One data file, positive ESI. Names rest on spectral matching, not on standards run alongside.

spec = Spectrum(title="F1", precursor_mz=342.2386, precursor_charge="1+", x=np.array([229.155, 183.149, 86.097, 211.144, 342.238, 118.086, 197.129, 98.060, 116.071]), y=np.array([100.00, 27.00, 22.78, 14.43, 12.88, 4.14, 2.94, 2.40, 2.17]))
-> diprotin A, C17H31N3O4, [M+H]+, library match (level 2). SMILES O=C(O)C(NC(=O)C1CCCN1C(=O)C(N)C(C)CC)C(C)CC Regioisomers cannot be ruled out by MS2. Belongs to Carboxylic acids and derivatives. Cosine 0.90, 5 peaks. RT = 262 s.
Peaks:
  86.097 C5H12N+
  98.060 C5H8NO+
  183.149 C10H19N2O+
  211.144 C11H19N2O2+
  229.155 C11H21N2O3+
  342.238 C17H32N3O4+ (precursor)

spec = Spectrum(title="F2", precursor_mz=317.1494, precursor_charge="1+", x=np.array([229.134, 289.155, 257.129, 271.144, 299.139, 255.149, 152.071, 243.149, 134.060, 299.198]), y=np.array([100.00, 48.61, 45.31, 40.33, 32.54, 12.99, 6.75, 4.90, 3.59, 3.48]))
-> C17H21N2O4+; most likely C17H20N2O4 as [M+H]+. No structure assigned. Class: Tetrapyrroles and derivatives. Estimated probability 0.85. RT = 430 s.
Peaks:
  152.071 C8H10NO2+
  229.134 C14H17N2O+ loss of C3H4O3
  255.149 C16H19N2O+ loss of CH2O3
  257.129 C15H17N2O2+ loss of C2H4O2
  271.144 C16H19N2O2+ loss of CH2O2
  289.155 C16H21N2O3+ loss of CO
  299.139 C17H19N2O3+ loss of H2O
Possible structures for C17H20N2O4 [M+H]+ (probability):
  CCC1=C(C)C(=O)NC1=Cc1[nH]c(C=O)c(CCC(=O)O)c1C (in silico), p=11%
  CCC1=C(C)C(=Cc2[nH]c(C=O)c(CCC(=O)O)c2C)NC1=O (in silico), p=5%
  something else, p=84%

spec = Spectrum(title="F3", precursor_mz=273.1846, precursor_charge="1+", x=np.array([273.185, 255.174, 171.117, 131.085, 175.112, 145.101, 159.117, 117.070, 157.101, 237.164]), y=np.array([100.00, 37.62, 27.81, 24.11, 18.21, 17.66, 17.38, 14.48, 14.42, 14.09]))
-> Ion formula C18H25O2+; adduct and structure open. Estimated probability 1.00. RT = 405 s.
Peaks:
  117.070 C9H9+
  131.085 C10H11+
  145.101 C11H13+
  157.101 C12H13+
  159.117 C12H15+
  171.117 C13H15+
  175.112 C12H15O+ loss of C6H10O
  237.164 C18H21+ loss of 2 H2O
  255.174 C18H23O+ loss of H2O
  273.185 C18H25O2+ (precursor)

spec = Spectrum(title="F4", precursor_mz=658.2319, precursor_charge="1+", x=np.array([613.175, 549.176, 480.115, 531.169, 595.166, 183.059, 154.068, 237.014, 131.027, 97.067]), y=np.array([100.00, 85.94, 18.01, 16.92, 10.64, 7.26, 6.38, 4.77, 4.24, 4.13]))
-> Unassigned. RT = 383 s

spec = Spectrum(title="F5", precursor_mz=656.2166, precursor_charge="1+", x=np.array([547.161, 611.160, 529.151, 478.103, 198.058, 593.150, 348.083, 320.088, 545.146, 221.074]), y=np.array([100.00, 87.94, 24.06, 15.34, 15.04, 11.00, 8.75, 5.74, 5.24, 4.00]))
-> No annotation. RT = 440 s

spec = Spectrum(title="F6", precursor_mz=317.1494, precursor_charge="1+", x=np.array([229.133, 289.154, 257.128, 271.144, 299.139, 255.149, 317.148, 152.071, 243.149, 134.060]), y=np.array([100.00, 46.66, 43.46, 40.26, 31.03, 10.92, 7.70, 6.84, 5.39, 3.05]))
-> C17H21N2O4+; most likely C17H20N2O4 as [M+H]+. No structure assigned. Class: Tetrapyrroles and derivatives. Estimated probability 0.86. RT = 424 s.
Peaks:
  152.071 C8H10NO2+
  229.133 C14H17N2O+ loss of C3H4O3
  243.149 C15H19N2O+ loss of C2H2O3
  255.149 C16H19N2O+ loss of CH2O3
  257.128 C15H17N2O2+ loss of C2H4O2
  271.144 C16H19N2O2+ loss of CH2O2
  289.154 C16H21N2O3+ loss of CO
  299.139 C17H19N2O3+ loss of H2O
  317.148 C17H21N2O4+ (precursor)
Possible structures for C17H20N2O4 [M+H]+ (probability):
  CCC1=C(C)C(=O)NC1=Cc1[nH]c(C=O)c(CCC(=O)O)c1C (in silico), p=11%
  CCC1=C(C)C(=Cc2[nH]c(C=O)c(CCC(=O)O)c2C)NC1=O (in silico), p=5%
  something else, p=84%

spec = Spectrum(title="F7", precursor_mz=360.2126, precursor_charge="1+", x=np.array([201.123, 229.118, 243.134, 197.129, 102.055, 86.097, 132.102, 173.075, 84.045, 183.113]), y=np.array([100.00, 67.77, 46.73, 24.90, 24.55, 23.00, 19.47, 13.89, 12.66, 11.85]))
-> C16H30N3O6+; most likely C16H29N3O6 as [M+H]+. No structure assigned. Estimated probability 0.98. RT = 225 s.
Peaks:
  84.045 C4H6NO+
  86.097 C5H12N+
  102.055 C4H8NO2+
  132.102 C6H14NO2+
  183.113 C9H15N2O2+
  197.129 C10H17N2O2+
  201.123 C9H17N2O3+
  229.118 C10H17N2O4+
  243.134 C11H19N2O4+

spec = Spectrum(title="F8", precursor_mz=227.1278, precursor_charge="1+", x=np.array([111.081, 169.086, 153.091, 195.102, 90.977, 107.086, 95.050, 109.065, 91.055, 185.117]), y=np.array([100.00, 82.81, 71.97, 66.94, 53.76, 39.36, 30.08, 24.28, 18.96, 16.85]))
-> Ion formula C12H19O4+; adduct and structure open. Class: Keto acids and derivatives. Estimated probability 1.00. RT = 331 s.
Peaks:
  91.055 C7H7+
  95.050 C6H7O+
  107.086 C8H11+
  109.065 C7H9O+
  111.081 C7H11O+
  153.091 C9H13O2+ loss of C3H6O2
  169.086 C9H13O3+ loss of C3H6O
  185.117 C10H17O3+ loss of C2H2O
  195.102 C11H15O3+ loss of CH4O

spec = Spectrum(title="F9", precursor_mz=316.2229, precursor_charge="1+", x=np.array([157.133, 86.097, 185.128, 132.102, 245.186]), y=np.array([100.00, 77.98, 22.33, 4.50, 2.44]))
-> C15H30N3O4+; most likely C15H29N3O4 as [M+H]+. No structure assigned. Estimated probability 1.00. RT = 249 s.
Peaks:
  86.097 C5H12N+
  132.102 C6H14NO2+
  157.133 C8H17N2O+
  185.128 C9H17N2O2+
Possible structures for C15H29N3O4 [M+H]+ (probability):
  Ala-Ile-Ile, CCC(C)C(NC(=O)C(NC(=O)C(C)N)C(C)CC)C(=O)O, p=8%
  Ala-Ile-Leu, CCC(C)C(NC(=O)C(C)N)C(=O)NC(CC(C)C)C(=O)O, p=6%
  Ala-Leu-Ile, CCC(C)C(NC(=O)C(CC(C)C)NC(=O)C(C)N)C(=O)O, p=5%
  Ala-Leu-Leu, CC(C)CC(NC(=O)C(CC(C)C)NC(=O)C(C)N)C(=O)O, p=3%
  something else, p=78%

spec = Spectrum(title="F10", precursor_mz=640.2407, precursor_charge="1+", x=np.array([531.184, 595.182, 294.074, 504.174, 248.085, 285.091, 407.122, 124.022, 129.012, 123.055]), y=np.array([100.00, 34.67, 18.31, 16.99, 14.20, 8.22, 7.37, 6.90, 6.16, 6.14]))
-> Unassigned. RT = 410 s

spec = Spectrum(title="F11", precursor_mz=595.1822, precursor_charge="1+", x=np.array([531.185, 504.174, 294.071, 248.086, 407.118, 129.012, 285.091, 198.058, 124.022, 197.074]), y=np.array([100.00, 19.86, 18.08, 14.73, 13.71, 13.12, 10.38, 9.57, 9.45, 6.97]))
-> No confident match or formula. RT = 405 s

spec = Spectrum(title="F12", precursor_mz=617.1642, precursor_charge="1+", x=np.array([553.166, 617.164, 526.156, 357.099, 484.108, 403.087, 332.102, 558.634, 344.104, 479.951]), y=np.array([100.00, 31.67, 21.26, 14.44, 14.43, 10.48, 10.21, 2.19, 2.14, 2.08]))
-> No annotation. RT = 406 s

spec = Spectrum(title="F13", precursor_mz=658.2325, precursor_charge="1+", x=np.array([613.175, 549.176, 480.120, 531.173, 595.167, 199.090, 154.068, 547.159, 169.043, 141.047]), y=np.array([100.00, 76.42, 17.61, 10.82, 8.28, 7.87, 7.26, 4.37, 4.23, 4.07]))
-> No annotation. RT = 402 s

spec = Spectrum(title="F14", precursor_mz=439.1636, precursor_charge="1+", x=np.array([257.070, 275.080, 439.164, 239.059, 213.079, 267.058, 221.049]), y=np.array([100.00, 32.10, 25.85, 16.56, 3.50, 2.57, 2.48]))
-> Unknown. RT = 349 s

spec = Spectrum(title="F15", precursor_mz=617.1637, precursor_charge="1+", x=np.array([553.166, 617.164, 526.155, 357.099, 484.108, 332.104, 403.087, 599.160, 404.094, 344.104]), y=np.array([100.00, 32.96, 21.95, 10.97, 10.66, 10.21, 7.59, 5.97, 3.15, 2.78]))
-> Not annotated. RT = 412 s

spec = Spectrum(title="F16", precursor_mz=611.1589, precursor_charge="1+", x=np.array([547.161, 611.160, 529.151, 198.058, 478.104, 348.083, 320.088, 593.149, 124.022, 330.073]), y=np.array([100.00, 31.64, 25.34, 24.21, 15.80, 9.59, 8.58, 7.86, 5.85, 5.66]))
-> Unassigned. RT = 439 s

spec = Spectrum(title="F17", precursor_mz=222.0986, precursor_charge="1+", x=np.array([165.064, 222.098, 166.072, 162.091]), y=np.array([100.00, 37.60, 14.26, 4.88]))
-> C9H12N5O2+; most likely C9H11N5O2 as [M+H]+. No structure assigned. Estimated probability 0.93. RT = 179 s.
Peaks:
  165.064 C6H7N5O+•
  166.072 C6H8N5O+ loss of C3H4O
  222.098 C9H12N5O2+ (precursor)
Possible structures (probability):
  Isosepiapterin, CCC(=O)C1=Nc2c([nH]c(N)nc2=O)NC1 as [M+H]+, p=14%
  Dihydrobiopterin, CC(O)C(O)C1=Nc2c([nH]c(N)nc2=O)NC1 as [M+H-H2O]+, p=7%
  something else, p=79%

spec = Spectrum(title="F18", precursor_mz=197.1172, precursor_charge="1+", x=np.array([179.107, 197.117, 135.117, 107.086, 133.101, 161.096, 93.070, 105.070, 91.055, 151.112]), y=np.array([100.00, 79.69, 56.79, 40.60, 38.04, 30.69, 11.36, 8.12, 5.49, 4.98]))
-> Loliolide, C11H16O3, [M+H]+, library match (level 2). SMILES CC1(C)CC(O)CC2(C)OC(=O)C=C12. (Organoheterocyclic compounds > Benzofurans). RT = 299 s.
Peaks:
  91.055 C7H7+
  93.070 C7H9+
  105.070 C8H9+ loss of C3H8O3
  107.086 C8H11+ loss of C3H6O3
  133.101 C10H13+ loss of CH2O2 + H2O
  135.117 C10H15+ loss of CH2O3
  151.112 C10H15O+ loss of CH2O2
  161.096 C11H13O+ loss of 2 H2O
  179.107 C11H15O2+ loss of H2O
  197.117 C11H17O3+ (precursor)

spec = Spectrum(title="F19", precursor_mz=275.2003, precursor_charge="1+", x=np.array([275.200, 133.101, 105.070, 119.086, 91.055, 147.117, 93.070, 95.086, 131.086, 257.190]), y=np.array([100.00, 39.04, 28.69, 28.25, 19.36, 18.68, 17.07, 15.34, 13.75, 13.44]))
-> Ion formula C18H27O2+; adduct and structure open. Class: Fatty Acyls. Estimated probability 1.00. RT = 416 s.
Peaks:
  91.055 C7H7+
  93.070 C7H9+
  95.086 C7H11+
  105.070 C8H9+
  119.086 C9H11+
  131.086 C10H11+
  133.101 C10H13+
  147.117 C11H15+
  257.190 C18H25O+ loss of H2O
  275.200 C18H27O2+ (precursor)

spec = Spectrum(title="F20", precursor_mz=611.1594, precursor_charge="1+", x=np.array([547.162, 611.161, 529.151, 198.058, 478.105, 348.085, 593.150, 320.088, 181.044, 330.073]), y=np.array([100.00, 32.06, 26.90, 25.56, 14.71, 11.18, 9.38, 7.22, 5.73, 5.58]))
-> Formula only (level 4): ion C30H21F2N8O5+; adduct uncertain. RT = 449 s.
Peaks:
  547.162 C29H21N7O5+•
  593.150 C30H19F2N8O4+ loss of H2O
  611.161 C30H21F2N8O5+ (precursor)

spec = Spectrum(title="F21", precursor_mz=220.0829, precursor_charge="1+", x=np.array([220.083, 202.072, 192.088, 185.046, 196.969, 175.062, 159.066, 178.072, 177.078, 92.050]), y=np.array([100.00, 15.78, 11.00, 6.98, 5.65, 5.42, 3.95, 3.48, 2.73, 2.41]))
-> Level 3: C9H9N5O2 | [M+H]+ | CCC(=O)c1cnc2[nH]c(N)nc(=O)c2n1 or isomer. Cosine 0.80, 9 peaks. RT = 201 s.
Peaks:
  159.066 C8H7N4+ loss of CH3NO2
  175.062 C8H7N4O+ loss of CH3NO
  177.078 C8H9N4O+ loss of HNCO
  178.072 C7H8N5O+ loss of C2H2O
  185.046 C9H5N4O+ loss of H2O + NH3
  192.088 C8H10N5O+ loss of CO
  202.072 C9H8N5O+ loss of H2O
  220.083 C9H10N5O2+ (precursor)

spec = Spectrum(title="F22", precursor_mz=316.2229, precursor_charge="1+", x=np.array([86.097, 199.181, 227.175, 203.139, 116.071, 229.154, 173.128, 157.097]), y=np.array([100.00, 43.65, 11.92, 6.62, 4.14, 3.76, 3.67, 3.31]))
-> C15H30N3O4+; most likely C15H29N3O4 as [M+H]+. No structure assigned. Estimated probability 1.00. RT = 175 s.
Peaks:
  86.097 C5H12N+
  116.071 C5H10NO2+
  199.181 C11H23N2O+
  203.139 C9H19N2O3+
  227.175 C12H23N2O2+ loss of C3H7NO2
Possible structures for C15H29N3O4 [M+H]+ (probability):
  Ile-Ile-Ala, CCC(C)C(N)C(=O)NC(C(=O)NC(C)C(=O)O)C(C)CC, p=9%
  Leu-Leu-Ala, CC(C)CC(N)C(=O)NC(CC(C)C)C(=O)NC(C)C(=O)O, p=6%
  Ile-Leu-Ala, CCC(C)C(N)C(=O)NC(CC(C)C)C(=O)NC(C)C(=O)O, p=6%
  Leu-Ile-Ala, CCC(C)C(NC(=O)C(N)CC(C)C)C(=O)NC(C)C(=O)O, p=5%
  something else, p=74%

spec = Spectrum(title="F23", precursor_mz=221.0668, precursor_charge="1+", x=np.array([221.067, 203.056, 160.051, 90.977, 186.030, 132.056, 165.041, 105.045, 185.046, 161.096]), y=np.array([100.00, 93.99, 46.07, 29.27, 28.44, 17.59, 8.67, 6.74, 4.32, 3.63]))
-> Neutral formula C9H8N4O3 ([M+H]+); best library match 6-propionylpteridine-2,4(1H,3H)-dione, SMILES C(C)C(=O)c1cnc2[nH]c(=O)[nH]c(=O)c2n1. RT = 204 s.
Peaks:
  105.045 C6H5N2+
  132.056 C7H6N3+ loss of C2H3NO3
  160.051 C8H6N3O+ loss of CH3NO2
  165.041 C6H5N4O2+ loss of C3H4O
  185.046 C9H5N4O+ loss of 2 H2O
  203.056 C9H7N4O2+ loss of H2O
  221.067 C9H9N4O3+ (precursor)

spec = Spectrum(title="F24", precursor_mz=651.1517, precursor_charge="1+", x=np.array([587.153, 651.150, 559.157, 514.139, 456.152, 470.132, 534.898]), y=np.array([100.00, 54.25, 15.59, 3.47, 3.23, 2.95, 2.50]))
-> Unassigned. RT = 385 s

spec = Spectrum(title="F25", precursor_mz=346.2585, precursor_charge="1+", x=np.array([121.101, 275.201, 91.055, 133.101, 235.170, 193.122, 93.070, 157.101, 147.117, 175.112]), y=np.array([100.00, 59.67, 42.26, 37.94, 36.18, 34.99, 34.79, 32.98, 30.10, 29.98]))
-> C18H36NO5+; most likely C18H32O5 as [M+NH4]+. No structure assigned. Class: Fatty Acyls. Estimated probability 0.94. RT = 421 s.
Peaks:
  91.055 C7H7+
  93.070 C7H9+
  121.101 C9H13+
  133.101 C10H13+
  147.117 C11H15+
  157.101 C12H13+
  175.112 C12H15O+
  235.170 C15H23O2+
  275.201 C18H27O2+ loss of H9NO3

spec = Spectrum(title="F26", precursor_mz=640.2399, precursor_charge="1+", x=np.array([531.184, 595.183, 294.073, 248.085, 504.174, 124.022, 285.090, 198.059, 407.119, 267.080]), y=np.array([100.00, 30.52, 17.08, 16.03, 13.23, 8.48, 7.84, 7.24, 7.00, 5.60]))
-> Unassigned. RT = 415 s

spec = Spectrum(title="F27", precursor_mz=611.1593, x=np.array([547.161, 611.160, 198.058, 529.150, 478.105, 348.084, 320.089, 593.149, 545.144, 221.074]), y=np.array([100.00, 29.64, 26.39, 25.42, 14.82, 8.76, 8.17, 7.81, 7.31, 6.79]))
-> Unknown. RT = 404 s

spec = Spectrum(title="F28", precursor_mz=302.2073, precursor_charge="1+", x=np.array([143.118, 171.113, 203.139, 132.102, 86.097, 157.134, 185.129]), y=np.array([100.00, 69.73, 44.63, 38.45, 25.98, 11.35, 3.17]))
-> C14H28N3O4+; most likely C14H27N3O4 as [M+H]+. No structure assigned. Estimated probability 1.00. RT = 216 s.
Peaks:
  86.097 C5H12N+
  132.102 C6H14NO2+
  143.118 C7H15N2O+
  157.134 C8H17N2O+
  171.113 C8H15N2O2+
  203.139 C9H19N2O3+ loss of C5H9NO
Possible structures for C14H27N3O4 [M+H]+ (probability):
  Val-Ala-Ile, CCC(C)C(NC(=O)C(C)NC(=O)C(N)C(C)C)C(=O)O, p=12%
  Val-Ala-Leu, CC(C)CC(NC(=O)C(C)NC(=O)C(N)C(C)C)C(=O)O, p=9%
  something else, p=79%

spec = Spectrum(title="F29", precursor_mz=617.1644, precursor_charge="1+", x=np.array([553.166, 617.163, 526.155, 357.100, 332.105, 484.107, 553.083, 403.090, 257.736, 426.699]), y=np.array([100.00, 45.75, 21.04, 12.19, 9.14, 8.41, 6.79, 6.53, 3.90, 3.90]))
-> No confident match or formula. RT = 417 s

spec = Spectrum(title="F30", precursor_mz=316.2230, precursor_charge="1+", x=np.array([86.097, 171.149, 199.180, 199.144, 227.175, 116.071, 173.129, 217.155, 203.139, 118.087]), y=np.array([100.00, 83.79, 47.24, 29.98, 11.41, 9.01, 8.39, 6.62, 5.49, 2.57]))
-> C15H30N3O4+; most likely C15H29N3O4 as [M+H]+. No structure assigned. Estimated probability 0.97. RT = 191 s.
Peaks:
  86.097 C5H12N+
  116.071 C5H10NO2+
  171.149 C9H19N2O+
  173.129 C8H17N2O2+
  199.144 C10H19N2O2+
  199.180 C11H23N2O+
  203.139 C9H19N2O3+
  217.155 C10H21N2O3+ loss of C5H9NO
  227.175 C12H23N2O2+ loss of C3H7NO2
Possible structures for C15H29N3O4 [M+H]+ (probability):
  Leu-Leu-Ala, CC(C)CC(N)C(=O)NC(CC(C)C)C(=O)NC(C)C(=O)O, p=13%
  Leu-Ile-Ala, CCC(C)C(NC(=O)C(N)CC(C)C)C(=O)NC(C)C(=O)O, p=6%
  Ile-Leu-Ala, CCC(C)C(N)C(=O)NC(CC(C)C)C(=O)NC(C)C(=O)O, p=5%
  Ile-Ile-Ala, CCC(C)C(N)C(=O)NC(C(=O)NC(C)C(=O)O)C(C)CC, p=4%
  something else, p=72%

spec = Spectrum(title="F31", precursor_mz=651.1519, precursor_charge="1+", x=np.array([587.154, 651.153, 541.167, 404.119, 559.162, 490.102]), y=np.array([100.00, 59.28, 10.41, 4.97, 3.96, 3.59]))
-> Not annotated. RT = 350 s

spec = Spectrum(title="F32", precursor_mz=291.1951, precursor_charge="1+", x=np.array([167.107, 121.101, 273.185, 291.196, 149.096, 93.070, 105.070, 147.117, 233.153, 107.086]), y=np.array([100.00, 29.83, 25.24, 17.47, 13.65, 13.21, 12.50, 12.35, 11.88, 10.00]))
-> Ion formula C18H27O3+; adduct and structure open. Estimated probability 1.00. RT = 408 s.
Peaks:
  93.070 C7H9+
  105.070 C8H9+
  107.086 C8H11+
  121.101 C9H13+
  147.117 C11H15+
  149.096 C10H13O+
  167.107 C10H15O2+
  233.153 C15H21O2+ loss of C3H6O
  273.185 C18H25O2+ loss of H2O
  291.196 C18H27O3+ (precursor)

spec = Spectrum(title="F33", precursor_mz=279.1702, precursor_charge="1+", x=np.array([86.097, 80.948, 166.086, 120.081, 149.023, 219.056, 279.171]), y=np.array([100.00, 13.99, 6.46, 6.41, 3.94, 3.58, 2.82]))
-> C15H23N2O3+; most likely C15H22N2O3 as [M+H]+. No structure assigned. Class: Carboxylic acids and derivatives. Estimated probability 0.99. RT = 248 s.
Peaks:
  86.097 C5H12N+
  120.081 C8H10N+
  166.086 C9H12NO2+
  279.171 C15H23N2O3+ (precursor)
Possible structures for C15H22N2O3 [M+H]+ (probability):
  H-Leu-Phe-OH, CC(C)CC(N)C(=O)NC(Cc1ccccc1)C(=O)O, p=21%
  H-Ile-Phe, CCC(C)C(N)C(=O)NC(Cc1ccccc1)C(=O)O, p=12%
  something else, p=67%

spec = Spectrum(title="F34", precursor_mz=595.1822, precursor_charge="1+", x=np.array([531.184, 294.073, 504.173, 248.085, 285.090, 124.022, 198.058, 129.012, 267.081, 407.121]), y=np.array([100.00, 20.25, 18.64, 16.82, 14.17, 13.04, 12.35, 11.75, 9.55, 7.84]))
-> No annotation. RT = 411 s

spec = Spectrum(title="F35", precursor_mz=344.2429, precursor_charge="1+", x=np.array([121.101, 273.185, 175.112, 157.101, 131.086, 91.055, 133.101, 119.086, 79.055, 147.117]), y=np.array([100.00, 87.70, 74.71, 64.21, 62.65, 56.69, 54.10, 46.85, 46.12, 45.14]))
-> C18H34NO5+; most likely C18H30O5 as [M+NH4]+. No structure assigned. Estimated probability 0.93. RT = 392 s.
Peaks:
  79.055 C6H7+
  91.055 C7H7+
  119.086 C9H11+
  121.101 C9H13+
  131.086 C10H11+
  133.101 C10H13+
  147.117 C11H15+
  157.101 C12H13+
  175.112 C12H15O+
  273.185 C18H25O2+ loss of H9NO3

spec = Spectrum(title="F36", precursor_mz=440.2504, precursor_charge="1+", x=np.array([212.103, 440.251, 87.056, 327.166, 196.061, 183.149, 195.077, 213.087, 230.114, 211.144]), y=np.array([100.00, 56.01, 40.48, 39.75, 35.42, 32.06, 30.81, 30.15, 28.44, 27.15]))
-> C20H34N5O6+; most likely C20H33N5O6 as [M+H]+. No structure assigned. Estimated probability 0.98. RT = 191 s.
Peaks:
  87.056 C3H7N2O+
  183.149 C10H19N2O+
  195.077 C9H11N2O3+
  196.061 C9H10NO4+
  211.144 C11H19N2O2+
  212.103 C9H14N3O3+
  213.087 C9H13N2O4+
  230.114 C9H16N3O4+
  440.251 C20H34N5O6+ (precursor)
Possible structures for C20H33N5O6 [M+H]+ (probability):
  CC(C)CC(N)C(=O)N1CCCC1C(=O)NC(CC(N)=O)C(=O)N1CCCC1C(=O)O (in silico), p=6%
  CCC(C)C(N)C(=O)N1CCCC1C(=O)NC(CC(N)=O)C(=O)N1CCCC1C(=O)O (in silico), p=4%
  something else, p=90%

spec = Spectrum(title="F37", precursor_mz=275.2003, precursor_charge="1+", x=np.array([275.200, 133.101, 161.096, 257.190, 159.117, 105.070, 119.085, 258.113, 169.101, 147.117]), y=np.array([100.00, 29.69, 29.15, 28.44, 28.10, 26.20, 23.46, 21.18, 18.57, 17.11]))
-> Ion formula C18H27O2+; adduct and structure open. Estimated probability 1.00. RT = 427 s.
Peaks:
  105.070 C8H9+
  119.085 C9H11+
  133.101 C10H13+
  147.117 C11H15+
  159.117 C12H15+
  161.096 C11H13O+
  257.190 C18H25O+ loss of H2O
  275.200 C18H27O2+ (precursor)

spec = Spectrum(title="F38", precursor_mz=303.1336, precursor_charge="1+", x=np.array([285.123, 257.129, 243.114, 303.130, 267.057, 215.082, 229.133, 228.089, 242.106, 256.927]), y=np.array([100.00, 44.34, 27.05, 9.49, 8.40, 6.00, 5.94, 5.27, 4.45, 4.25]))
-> C16H19N2O4+; most likely C16H18N2O4 as [M+H]+. No structure assigned. Estimated probability 0.96. RT = 351 s.
Peaks:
  215.082 C12H11N2O2+ loss of C4H8O2
  229.133 C14H17N2O+ loss of C2H2O3
  243.114 C14H15N2O2+ loss of C2H4O2
  257.129 C15H17N2O2+ loss of CH2O2
  285.123 C16H17N2O3+ loss of H2O
Possible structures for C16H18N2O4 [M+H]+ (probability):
  C=CC1=C(C)C(=CC2=C(C)C(CCC(=O)O)C(=O)N2)NC1=O, p=23%
  C=CC1=C(C)C(=O)NC1=CC1=C(C)C(CCC(=O)O)C(=O)N1, p=23%
  something else, p=54%

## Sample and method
Source given for the study: environmental samples
Instrument: Q Exactive
Preparation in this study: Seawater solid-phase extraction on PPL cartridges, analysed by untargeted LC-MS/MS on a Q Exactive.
Extract: PPL solid-phase extraction
Material: coastal sea water DOM
Project: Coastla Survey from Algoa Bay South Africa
